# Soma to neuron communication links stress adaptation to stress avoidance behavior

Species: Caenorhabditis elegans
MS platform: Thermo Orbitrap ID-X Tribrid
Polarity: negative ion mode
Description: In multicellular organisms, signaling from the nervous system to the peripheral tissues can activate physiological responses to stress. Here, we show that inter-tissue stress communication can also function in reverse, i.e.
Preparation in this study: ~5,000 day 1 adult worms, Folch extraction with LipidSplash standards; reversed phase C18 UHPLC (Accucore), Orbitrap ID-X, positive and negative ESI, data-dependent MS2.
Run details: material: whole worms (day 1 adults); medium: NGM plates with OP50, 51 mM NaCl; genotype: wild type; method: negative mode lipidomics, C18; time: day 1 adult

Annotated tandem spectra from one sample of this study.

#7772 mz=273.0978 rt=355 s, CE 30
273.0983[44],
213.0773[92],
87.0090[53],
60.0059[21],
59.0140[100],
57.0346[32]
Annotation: Composition C12H17O7-; not identified further.
Fragment ions: 273.0983 C12H17O7- (precursor) | 213.0773 C10H13O5- (C2H4O2 lost) | 87.0090 C3H3O3- (C9H14O4 lost) | 59.0140 C2H3O2- | 57.0346 C3H5O-

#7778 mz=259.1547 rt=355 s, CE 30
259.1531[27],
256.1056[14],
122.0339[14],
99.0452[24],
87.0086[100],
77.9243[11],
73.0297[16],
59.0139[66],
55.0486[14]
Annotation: Composition C13H23O5-; not identified further.
Fragment ions: 259.1531 C13H23O5- (precursor) | 99.0452 C5H7O2- (C8H16O3 lost) | 87.0086 C3H3O3- (C10H20O2 lost) | 73.0297 C3H5O2- (C10H18O3 lost) | 59.0139 C2H3O2-

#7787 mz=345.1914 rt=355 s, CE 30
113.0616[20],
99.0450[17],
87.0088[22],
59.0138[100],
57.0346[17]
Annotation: Composition C17H29O7-; not identified further.
Fragment ions: 113.0616 C6H9O2- | 99.0450 C5H7O2- | 87.0088 C3H3O3- | 59.0138 C2H3O2- | 57.0346 C3H5O-

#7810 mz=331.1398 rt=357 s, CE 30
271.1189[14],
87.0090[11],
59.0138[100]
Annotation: Composition C15H23O8-; not identified further.
Fragment ions: 271.1189 C13H19O6- (C2H4O2 lost) | 87.0090 C3H3O3- | 59.0138 C2H3O2-

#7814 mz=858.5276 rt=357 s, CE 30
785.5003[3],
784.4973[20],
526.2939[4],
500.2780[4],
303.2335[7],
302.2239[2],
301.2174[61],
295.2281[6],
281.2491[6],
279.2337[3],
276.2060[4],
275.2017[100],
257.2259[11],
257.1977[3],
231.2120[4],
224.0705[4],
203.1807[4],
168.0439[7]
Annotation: [M+CH3COO]- of PC 38:9, C46H74NO8P.
Fragment ions: 500.2780 C25H43NO7P- | 303.2335 C20H31O2- | 301.2174 C20H29O2- | 295.2281 C18H31O3- | 281.2491 C18H33O2- | 275.2017 C18H27O2- | 203.1807 C15H23- | 168.0439 C4H11NO4P-

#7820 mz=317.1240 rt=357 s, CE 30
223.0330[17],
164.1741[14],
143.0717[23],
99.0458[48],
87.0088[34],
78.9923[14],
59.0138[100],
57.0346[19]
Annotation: Composition C14H21O8-; not identified further.
Fragment ions: 143.0717 C7H11O3- (C7H10O5 lost) | 99.0458 C5H7O2- | 87.0088 C3H3O3- | 59.0138 C2H3O2- | 57.0346 C3H5O-

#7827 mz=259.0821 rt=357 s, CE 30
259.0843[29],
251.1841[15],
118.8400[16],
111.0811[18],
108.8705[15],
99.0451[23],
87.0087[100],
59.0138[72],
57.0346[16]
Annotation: Composition C11H15O7-; not identified further.
Fragment ions: 259.0843 C11H15O7- (precursor) | 111.0811 C7H11O- (C4H4O6 lost) | 99.0451 C5H7O2- (C6H8O5 lost) | 87.0087 C3H3O3- (C8H12O4 lost) | 59.0138 C2H3O2- | 57.0346 C3H5O-

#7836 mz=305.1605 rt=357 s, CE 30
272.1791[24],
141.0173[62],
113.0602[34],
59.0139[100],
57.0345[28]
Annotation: Composition C14H25O7-; not identified further. Another ion of the same compound would help confirm this.
Fragment ions: 113.0602 C6H9O2- (C8H16O5 lost) | 59.0139 C2H3O2- | 57.0345 C3H5O-

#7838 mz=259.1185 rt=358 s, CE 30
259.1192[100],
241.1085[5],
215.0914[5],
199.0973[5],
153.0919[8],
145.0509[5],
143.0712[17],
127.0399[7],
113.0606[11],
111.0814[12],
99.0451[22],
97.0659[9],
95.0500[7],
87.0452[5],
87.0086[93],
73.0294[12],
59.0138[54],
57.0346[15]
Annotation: Composition C12H19O6-; not identified further.
Fragment ions: 259.1192 C12H19O6- (precursor) | 241.1085 C12H17O5- (H2O lost) | 215.0914 C10H15O5- (C2H4O lost) | 199.0973 C10H15O4- (C2H4O2 lost) | 153.0919 C9H13O2- (C3H6O4 lost) | 145.0509 C6H9O4- (C6H10O2 lost) | 143.0712 C7H11O3- (C5H8O3 lost) | 127.0399 C6H7O3- (C6H12O3 lost) | 113.0606 C6H9O2- (C6H10O4 lost) | 111.0814 C7H11O- (C5H8O5 lost) | 99.0451 C5H7O2- (C7H12O4 lost) | 97.0659 C6H9O- (C6H10O5 lost) | 95.0500 C6H7O- (C6H12O5 lost) | 87.0452 C4H7O2- (C8H12O4 lost) | 87.0086 C3H3O3- (C9H16O3 lost) | 73.0294 C3H5O2- (C9H14O4 lost) | 59.0138 C2H3O2- | 57.0346 C3H5O-

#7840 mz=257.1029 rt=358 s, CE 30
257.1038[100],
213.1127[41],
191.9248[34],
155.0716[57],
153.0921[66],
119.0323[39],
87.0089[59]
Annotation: Composition C12H17O6-; not identified further.
Fragment ions: 257.1038 C12H17O6- (precursor) | 213.1127 C11H17O4- (CO2 lost) | 155.0716 C8H11O3- (C4H6O3 lost) | 153.0921 C9H13O2- (C3H4O4 lost) | 87.0089 C3H3O3- (C9H14O3 lost)

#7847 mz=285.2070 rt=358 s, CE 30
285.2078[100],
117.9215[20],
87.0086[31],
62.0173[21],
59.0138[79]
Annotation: Composition C16H29O4-; not identified further.
Fragment ions: 285.2078 C16H29O4- (precursor) | 87.0086 C3H3O3- (C13H26O lost) | 59.0138 C2H3O2-

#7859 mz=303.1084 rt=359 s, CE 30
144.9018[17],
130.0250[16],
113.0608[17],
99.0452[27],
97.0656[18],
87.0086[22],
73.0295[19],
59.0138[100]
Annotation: Composition C13H19O8-; not identified further.
Fragment ions: 113.0608 C6H9O2- (C7H10O6 lost) | 99.0452 C5H7O2- | 97.0656 C6H9O- | 87.0086 C3H3O3- | 73.0295 C3H5O2- | 59.0138 C2H3O2-

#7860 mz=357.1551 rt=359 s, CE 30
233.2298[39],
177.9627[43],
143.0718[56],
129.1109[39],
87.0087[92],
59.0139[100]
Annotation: Composition C17H25O8-; not identified further.
Fragment ions: 143.0718 C7H11O3- | 87.0087 C3H3O3- | 59.0139 C2H3O2-

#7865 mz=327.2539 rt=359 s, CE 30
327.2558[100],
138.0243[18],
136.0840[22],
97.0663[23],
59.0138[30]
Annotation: Composition C19H35O4-; not identified further.
Fragment ions: 327.2558 C19H35O4- (precursor) | 97.0663 C6H9O- | 59.0138 C2H3O2-

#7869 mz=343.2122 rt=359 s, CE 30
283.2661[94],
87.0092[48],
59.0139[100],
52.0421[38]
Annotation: Composition C18H31O6-; not identified further.
Fragment ions: 87.0092 C3H3O3- | 59.0139 C2H3O2-

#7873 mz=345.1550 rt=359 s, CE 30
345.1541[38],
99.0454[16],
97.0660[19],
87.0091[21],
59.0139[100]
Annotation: Composition C16H25O8-; not identified further.
Fragment ions: 345.1541 C16H25O8- (precursor) | 99.0454 C5H7O2- | 97.0660 C6H9O- | 87.0091 C3H3O3- | 59.0139 C2H3O2-

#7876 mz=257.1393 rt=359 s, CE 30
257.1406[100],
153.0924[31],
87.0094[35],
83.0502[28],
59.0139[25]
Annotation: Composition C13H21O5-; not identified further.
Fragment ions: 257.1406 C13H21O5- (precursor) | 153.0924 C9H13O2- (C4H8O3 lost) | 87.0094 C3H3O3- (C10H18O2 lost) | 83.0502 C5H7O- (C8H14O4 lost) | 59.0139 C2H3O2- (C11H18O3 lost)

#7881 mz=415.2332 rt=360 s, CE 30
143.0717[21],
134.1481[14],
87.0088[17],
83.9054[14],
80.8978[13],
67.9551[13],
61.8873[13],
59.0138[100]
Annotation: Composition C21H35O8-; not identified further.
Fragment ions: 143.0717 C7H11O3- | 87.0088 C3H3O3- | 59.0138 C2H3O2-

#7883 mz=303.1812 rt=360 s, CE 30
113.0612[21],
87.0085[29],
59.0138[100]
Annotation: Composition C15H27O6-; not identified further.
Fragment ions: 113.0612 C6H9O2- (C9H18O4 lost) | 87.0085 C3H3O3- | 59.0138 C2H3O2-

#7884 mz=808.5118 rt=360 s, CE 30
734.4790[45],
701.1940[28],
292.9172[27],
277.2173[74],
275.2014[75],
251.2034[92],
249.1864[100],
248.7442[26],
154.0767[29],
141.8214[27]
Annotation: Head-group and chain ions give phosphatidylcholine: PC 16:3_18:3, C42H72NO8P, [M+CH3COO]-.
Fragment ions: 277.2173 C18H29O2- | 275.2014 C18H27O2- | 249.1864 C16H25O2-

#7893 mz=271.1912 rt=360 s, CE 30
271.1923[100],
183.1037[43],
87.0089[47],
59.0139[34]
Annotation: Composition C15H27O4-; not identified further.
Fragment ions: 271.1923 C15H27O4- (precursor) | 87.0089 C3H3O3- (C12H24O lost) | 59.0139 C2H3O2-

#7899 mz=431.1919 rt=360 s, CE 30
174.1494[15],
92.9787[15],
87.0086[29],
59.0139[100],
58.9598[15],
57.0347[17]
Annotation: Composition C20H31O10-; not identified further.
Fragment ions: 87.0086 C3H3O3- | 59.0139 C2H3O2- | 57.0347 C3H5O-

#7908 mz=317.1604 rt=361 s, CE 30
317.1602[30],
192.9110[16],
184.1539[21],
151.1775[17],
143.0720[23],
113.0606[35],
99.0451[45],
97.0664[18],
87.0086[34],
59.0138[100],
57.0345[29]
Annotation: Composition C15H25O7-; not identified further.
Fragment ions: 317.1602 C15H25O7- (precursor) | 143.0720 C7H11O3- (C8H14O4 lost) | 113.0606 C6H9O2- | 99.0451 C5H7O2- | 97.0664 C6H9O- | 87.0086 C3H3O3- | 59.0138 C2H3O2- | 57.0345 C3H5O-

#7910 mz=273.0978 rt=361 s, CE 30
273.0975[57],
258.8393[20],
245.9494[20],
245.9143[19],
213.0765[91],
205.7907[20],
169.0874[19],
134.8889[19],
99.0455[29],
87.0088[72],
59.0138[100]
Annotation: Composition C12H17O7-; not identified further.
Fragment ions: 273.0975 C12H17O7- (precursor) | 213.0765 C10H13O5- (C2H4O2 lost) | 169.0874 C9H13O3- (C3H4O4 lost) | 99.0455 C5H7O2- (C7H10O5 lost) | 87.0088 C3H3O3- (C9H14O4 lost) | 59.0138 C2H3O2-

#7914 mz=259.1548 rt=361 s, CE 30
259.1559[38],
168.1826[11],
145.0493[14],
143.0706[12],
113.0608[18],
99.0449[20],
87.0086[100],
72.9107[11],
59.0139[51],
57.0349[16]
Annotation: Composition C13H23O5-; not identified further.
Fragment ions: 259.1559 C13H23O5- (precursor) | 143.0706 C7H11O3- (C6H12O2 lost) | 113.0608 C6H9O2- (C7H14O3 lost) | 99.0449 C5H7O2- (C8H16O3 lost) | 87.0086 C3H3O3- (C10H20O2 lost) | 59.0139 C2H3O2- | 57.0349 C3H5O-

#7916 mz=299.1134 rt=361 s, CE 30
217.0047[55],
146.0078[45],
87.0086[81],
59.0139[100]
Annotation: Composition C14H19O7-; not identified further.
Fragment ions: 87.0086 C3H3O3- | 59.0139 C2H3O2-

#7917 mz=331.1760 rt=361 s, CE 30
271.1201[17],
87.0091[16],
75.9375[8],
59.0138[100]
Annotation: Composition C16H27O7-; not identified further.
Fragment ions: 87.0091 C3H3O3- | 59.0138 C2H3O2-

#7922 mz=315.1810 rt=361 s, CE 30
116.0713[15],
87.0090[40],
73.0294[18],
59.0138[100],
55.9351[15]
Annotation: Composition C16H27O6-; not identified further.
Fragment ions: 87.0090 C3H3O3- | 73.0294 C3H5O2- | 59.0138 C2H3O2-

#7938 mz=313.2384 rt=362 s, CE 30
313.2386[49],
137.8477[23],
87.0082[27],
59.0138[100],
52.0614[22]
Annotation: Composition C18H33O4-; not identified further.
Fragment ions: 313.2386 C18H33O4- (precursor) | 87.0082 C3H3O3- | 59.0138 C2H3O2-
